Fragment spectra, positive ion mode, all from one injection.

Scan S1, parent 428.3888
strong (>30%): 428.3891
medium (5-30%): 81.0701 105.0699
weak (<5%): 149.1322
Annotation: Composition C29H50NO+; not identified further. RT 21.3 min.
Peak assignments: 81.0701 C6H9+; 105.0699 C8H9+; 149.1322 C11H17+; 428.3891 precursor

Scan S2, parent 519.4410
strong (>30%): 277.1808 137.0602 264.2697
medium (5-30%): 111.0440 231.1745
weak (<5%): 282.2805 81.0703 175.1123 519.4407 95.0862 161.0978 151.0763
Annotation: Not annotated. RT 22.2 min.

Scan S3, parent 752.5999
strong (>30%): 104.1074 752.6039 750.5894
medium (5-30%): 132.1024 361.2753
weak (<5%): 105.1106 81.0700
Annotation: Tentative composition C44H82NO8+. RT 22.7 min.
Peak assignments: 104.1074 C5H14NO+; 132.1024 C6H14NO2+; 361.2753 C23H37O3+; 752.6039 precursor

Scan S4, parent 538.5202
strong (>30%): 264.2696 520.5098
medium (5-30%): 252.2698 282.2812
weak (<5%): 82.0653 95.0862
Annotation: Cer 18:1;O2/16:0, C34H67NO3, [M+H]+; ceramide by its class-specific fragments. RT 22.2 min.
Peak assignments: 252.2698 C17H34N+; 264.2696 C18H34N+; 520.5098 C34H66NO2+ (H2O lost)

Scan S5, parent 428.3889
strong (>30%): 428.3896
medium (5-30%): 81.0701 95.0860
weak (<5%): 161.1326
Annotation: Composition C29H50NO+; not identified further. RT 21.9 min.
Peak assignments: 81.0701 C6H9+; 95.0860 C7H11+; 161.1326 C12H17+; 428.3896 precursor

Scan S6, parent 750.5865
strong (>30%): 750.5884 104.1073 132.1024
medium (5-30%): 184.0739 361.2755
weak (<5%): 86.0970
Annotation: Composition C44H80NO8+; not identified further. RT 22.2 min.
Peak assignments: 104.1073 C5H14NO+; 132.1024 C6H14NO2+; 750.5884 precursor

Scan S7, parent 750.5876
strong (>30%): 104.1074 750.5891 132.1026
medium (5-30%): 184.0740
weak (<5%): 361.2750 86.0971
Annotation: Composition C44H80NO8+; not identified further. RT 22.2 min.
Peak assignments: 104.1074 C5H14NO+; 132.1026 C6H14NO2+; 361.2750 C23H37O3+; 750.5891 precursor

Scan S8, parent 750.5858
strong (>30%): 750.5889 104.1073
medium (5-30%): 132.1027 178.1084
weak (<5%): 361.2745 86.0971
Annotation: Composition C44H80NO8+; not identified further. Class: Glycerolipids. RT 22.0 min.
Peak assignments: 86.0971 C5H12N+; 104.1073 C5H14NO+; 132.1027 C6H14NO2+; 361.2745 C23H37O3+; 750.5889 precursor

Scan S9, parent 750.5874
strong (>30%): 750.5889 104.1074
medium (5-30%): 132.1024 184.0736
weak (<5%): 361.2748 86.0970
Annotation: Composition C44H80NO8+; not identified further. RT 22.0 min.
Peak assignments: 104.1074 C5H14NO+; 132.1024 C6H14NO2+; 361.2748 C23H37O3+; 750.5889 precursor

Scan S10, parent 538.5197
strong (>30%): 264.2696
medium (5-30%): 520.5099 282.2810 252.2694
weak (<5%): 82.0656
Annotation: Fragments are those of a ceramide. Mass fits Cer 18:1;O2/16:0, C34H67NO3, as [M+H]+. RT 22.3 min.
Peak assignments: 252.2694 C17H34N+; 264.2696 C18H34N+; 520.5099 C34H66NO2+ (H2O lost)

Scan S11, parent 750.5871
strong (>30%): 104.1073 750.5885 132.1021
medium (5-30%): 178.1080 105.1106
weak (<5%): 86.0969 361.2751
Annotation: Composition C44H80NO8+; not identified further. RT 21.9 min.
Peak assignments: 86.0969 C5H12N+; 104.1073 C5H14NO+; 132.1021 C6H14NO2+; 178.1080 C7H16NO4+; 750.5885 precursor

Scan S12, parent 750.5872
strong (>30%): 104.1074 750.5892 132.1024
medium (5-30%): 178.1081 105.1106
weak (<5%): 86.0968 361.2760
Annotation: Composition C44H80NO8+; not identified further. Class: Glycerolipids. RT 21.7 min.
Peak assignments: 86.0968 C5H12N+; 104.1074 C5H14NO+; 132.1024 C6H14NO2+; 178.1081 C7H16NO4+; 750.5892 precursor

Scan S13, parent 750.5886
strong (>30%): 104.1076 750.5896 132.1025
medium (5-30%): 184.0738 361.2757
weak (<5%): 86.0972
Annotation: Composition C44H80NO8+; not identified further. RT 22.3 min.
Peak assignments: 104.1076 C5H14NO+; 132.1025 C6H14NO2+; 184.0738 C9H12O4+•; 750.5896 precursor

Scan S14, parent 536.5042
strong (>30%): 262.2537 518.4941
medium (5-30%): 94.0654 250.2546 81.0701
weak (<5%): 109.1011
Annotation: C34H66NO3+; most likely C34H65NO3 as [M+H]+. No structure assigned. Class: Sphingolipids. RT 21.6 min.
Peak assignments: 81.0701 C6H9+; 94.0654 C6H8N+; 109.1011 C8H13+; 262.2537 C18H32N+; 518.4941 C34H64NO2+ (H2O lost)

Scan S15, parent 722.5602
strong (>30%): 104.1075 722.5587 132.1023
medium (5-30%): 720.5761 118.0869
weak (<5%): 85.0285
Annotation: C42H76NO8+; most likely C42H75NO8 as [M+H]+. No structure assigned. Class: Glycerolipids. RT 21.2 min.
Peak assignments: 85.0285 C4H5O2+; 104.1075 C5H14NO+; 118.0869 C5H12NO2+; 132.1023 C6H14NO2+; 722.5587 precursor

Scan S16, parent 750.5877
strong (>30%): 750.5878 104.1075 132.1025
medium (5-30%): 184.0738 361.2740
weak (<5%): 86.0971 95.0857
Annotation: Composition C44H80NO8+; not identified further. Class: Glycerolipids. RT 22.5 min.
Peak assignments: 86.0971 C5H12N+; 104.1075 C5H14NO+; 132.1025 C6H14NO2+; 184.0738 C9H12O4+•; 361.2740 C23H37O3+; 750.5878 precursor

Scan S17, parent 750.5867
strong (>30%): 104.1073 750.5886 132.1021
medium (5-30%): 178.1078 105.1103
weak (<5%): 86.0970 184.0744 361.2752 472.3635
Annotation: Composition C44H80NO8+; not identified further. Class: Glycerolipids. RT 21.7 min.
Peak assignments: 86.0970 C5H12N+; 104.1073 C5H14NO+; 132.1021 C6H14NO2+; 178.1078 C7H16NO4+; 750.5886 precursor

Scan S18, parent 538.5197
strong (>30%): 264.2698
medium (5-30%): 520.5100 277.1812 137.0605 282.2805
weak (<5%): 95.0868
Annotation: ceramide; Cer 18:1;O2/16:0; C34H67NO3; [M+H]+. RT 22.6 min.
Peak assignments: 137.0605 C8H9O2+; 264.2698 C18H34N+; 282.2805 C18H36NO+; 520.5100 C34H66NO2+ (H2O lost)

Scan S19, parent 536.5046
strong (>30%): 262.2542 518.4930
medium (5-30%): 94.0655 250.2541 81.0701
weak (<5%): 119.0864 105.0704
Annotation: C34H66NO3+; most likely C34H65NO3 as [M+H]+. No structure assigned. RT 21.5 min.
Peak assignments: 81.0701 C6H9+; 94.0655 C6H8N+; 250.2541 C17H32N+; 262.2542 C18H32N+; 518.4930 C34H64NO2+ (H2O lost)

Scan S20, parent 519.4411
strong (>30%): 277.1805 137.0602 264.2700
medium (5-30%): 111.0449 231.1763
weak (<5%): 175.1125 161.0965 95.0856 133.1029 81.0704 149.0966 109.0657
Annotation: Unassigned. RT 22.2 min.

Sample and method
Organism or sample type: Orbicella faveolata
MS platform: impact II
Study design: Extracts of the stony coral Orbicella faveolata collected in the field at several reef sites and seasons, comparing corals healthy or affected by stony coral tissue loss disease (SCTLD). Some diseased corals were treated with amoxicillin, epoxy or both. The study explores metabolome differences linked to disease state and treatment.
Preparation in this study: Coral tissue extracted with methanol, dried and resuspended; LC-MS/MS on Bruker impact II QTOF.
Sample: setting: ECA; treatment: amoxicillin and epoxy; health: SCTLD present; material: coral tissue extract; time: Fall
Dataset: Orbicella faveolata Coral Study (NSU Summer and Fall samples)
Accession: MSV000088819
